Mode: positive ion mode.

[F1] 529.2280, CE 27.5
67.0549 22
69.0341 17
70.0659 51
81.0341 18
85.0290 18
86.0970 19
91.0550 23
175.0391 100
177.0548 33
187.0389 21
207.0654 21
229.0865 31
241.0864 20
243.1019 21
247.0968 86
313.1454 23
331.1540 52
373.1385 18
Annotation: Formula only (level 4): C20H33N8O7P, [M+H]+.
Peak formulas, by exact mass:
m/z 67.0549 C5H7+
m/z 69.0341 C4H5O+
m/z 70.0659 C4H8N+
m/z 81.0341 C5H5O+
m/z 85.0290 C4H5O2+
m/z 86.0970 C5H12N+
m/z 91.0550 C7H7+
m/z 177.0548 C10H9O3+
m/z 229.0865 C14H13O3+
m/z 247.0968 C14H15O4+
m/z 373.1385 C13H22N6O5P+ loss of C7H12N2O2

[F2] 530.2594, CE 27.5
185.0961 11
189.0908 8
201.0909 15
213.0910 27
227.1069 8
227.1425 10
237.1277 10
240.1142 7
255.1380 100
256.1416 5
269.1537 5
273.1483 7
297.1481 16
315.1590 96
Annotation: C25H40NO11+; most likely C25H36O11 as [M+NH4]+. No structure assigned.
Peak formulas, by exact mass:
m/z 185.0961 C13H13O+
m/z 189.0908 C12H13O2+
m/z 201.0909 C13H13O2+
m/z 213.0910 C14H13O2+
m/z 227.1069 C15H15O2+
m/z 227.1425 C16H19O+
m/z 237.1277 C17H17O+
m/z 255.1380 C17H19O2+
m/z 269.1537 C18H21O2+
m/z 273.1483 C17H21O3+

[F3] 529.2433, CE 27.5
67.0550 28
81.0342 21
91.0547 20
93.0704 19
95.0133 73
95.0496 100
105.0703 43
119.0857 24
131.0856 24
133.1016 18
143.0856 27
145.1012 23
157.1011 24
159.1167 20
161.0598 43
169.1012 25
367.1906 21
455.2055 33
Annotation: Ion formula C29H37O9+; adduct and structure open.
Peak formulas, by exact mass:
m/z 67.0550 C5H7+
m/z 81.0342 C5H5O+
m/z 91.0547 C7H7+
m/z 93.0704 C7H9+
m/z 95.0133 C5H3O2+
m/z 95.0496 C6H7O+
m/z 105.0703 C8H9+
m/z 119.0857 C9H11+
m/z 131.0856 C10H11+
m/z 133.1016 C10H13+
m/z 143.0856 C11H11+
m/z 145.1012 C11H13+
m/z 157.1011 C12H13+
m/z 159.1167 C12H15+
m/z 161.0598 C10H9O2+
m/z 169.1012 C13H13+
m/z 367.1906 C23H27O4+ loss of C6H10O5

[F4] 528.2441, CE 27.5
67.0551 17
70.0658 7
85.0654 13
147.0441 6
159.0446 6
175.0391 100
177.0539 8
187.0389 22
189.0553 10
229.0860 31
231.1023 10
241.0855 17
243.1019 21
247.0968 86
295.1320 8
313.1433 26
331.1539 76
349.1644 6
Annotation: C25H38NO11+; most likely C25H34O11 as [M+NH4]+. No structure assigned.
Peak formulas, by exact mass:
m/z 67.0551 C5H7+
m/z 85.0654 C5H9O+
m/z 147.0441 C9H7O2+
m/z 159.0446 C10H7O2+
m/z 175.0391 C10H7O3+
m/z 177.0539 C10H9O3+
m/z 187.0389 C11H7O3+
m/z 189.0553 C11H9O3+
m/z 229.0860 C14H13O3+
m/z 231.1023 C14H15O3+
m/z 241.0855 C15H13O3+
m/z 243.1019 C15H15O3+
m/z 247.0968 C14H15O4+
m/z 331.1539 C19H23O5+ loss of C6H15NO6
m/z 349.1644 C19H25O6+ loss of C6H13NO5

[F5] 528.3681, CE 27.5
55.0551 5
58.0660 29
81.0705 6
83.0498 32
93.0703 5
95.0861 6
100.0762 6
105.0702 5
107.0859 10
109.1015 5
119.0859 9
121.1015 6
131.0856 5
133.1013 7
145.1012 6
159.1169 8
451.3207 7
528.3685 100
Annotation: Ion formula C32H50NO5+; adduct and structure open.
Peak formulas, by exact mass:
m/z 55.0551 C4H7+
m/z 58.0660 C3H8N+
m/z 81.0705 C6H9+
m/z 83.0498 C5H7O+
m/z 93.0703 C7H9+
m/z 95.0861 C7H11+
m/z 100.0762 C5H10NO+
m/z 105.0702 C8H9+
m/z 107.0859 C8H11+
m/z 109.1015 C8H13+
m/z 119.0859 C9H11+
m/z 121.1015 C9H13+
m/z 131.0856 C10H11+
m/z 133.1013 C10H13+
m/z 145.1012 C11H13+
m/z 159.1169 C12H15+
m/z 451.3207 C30H43O3+ loss of C2H7NO2
m/z 528.3685 precursor

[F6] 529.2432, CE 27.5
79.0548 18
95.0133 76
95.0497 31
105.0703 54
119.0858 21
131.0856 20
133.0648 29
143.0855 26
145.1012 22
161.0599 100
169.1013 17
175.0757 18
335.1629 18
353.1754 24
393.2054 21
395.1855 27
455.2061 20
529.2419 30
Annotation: Ion formula C29H37O9+; adduct and structure open.
Peak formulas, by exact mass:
m/z 79.0548 C6H7+
m/z 95.0133 C5H3O2+
m/z 95.0497 C6H7O+
m/z 105.0703 C8H9+
m/z 119.0858 C9H11+
m/z 131.0856 C10H11+
m/z 133.0648 C9H9O+
m/z 143.0855 C11H11+
m/z 145.1012 C11H13+
m/z 161.0599 C10H9O2+
m/z 169.1013 C13H13+
m/z 175.0757 C11H11O2+
m/z 353.1754 C22H25O4+ loss of C7H12O5
m/z 395.1855 C24H27O5+ loss of C5H10O4
m/z 455.2061 C26H31O7+ loss of C3H6O2
m/z 529.2419 precursor

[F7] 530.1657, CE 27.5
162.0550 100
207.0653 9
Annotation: Ion formula C26H28NO11+; adduct and structure open. Likely class: Organooxygen compounds.
Peak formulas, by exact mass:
m/z 162.0550 C9H8NO2+
m/z 207.0653 C11H11O4+

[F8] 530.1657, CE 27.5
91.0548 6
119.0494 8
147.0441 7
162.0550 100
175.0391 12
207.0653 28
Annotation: Ion formula C26H28NO11+; adduct and structure open.
Peak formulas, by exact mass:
m/z 91.0548 C7H7+
m/z 119.0494 C8H7O+
m/z 147.0441 C9H7O2+
m/z 162.0550 C9H8NO2+
m/z 175.0391 C10H7O3+
m/z 207.0653 C11H11O4+

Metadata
Study organism: Citrus trifoliata
Mass spectrometer: Q Exactive
Study: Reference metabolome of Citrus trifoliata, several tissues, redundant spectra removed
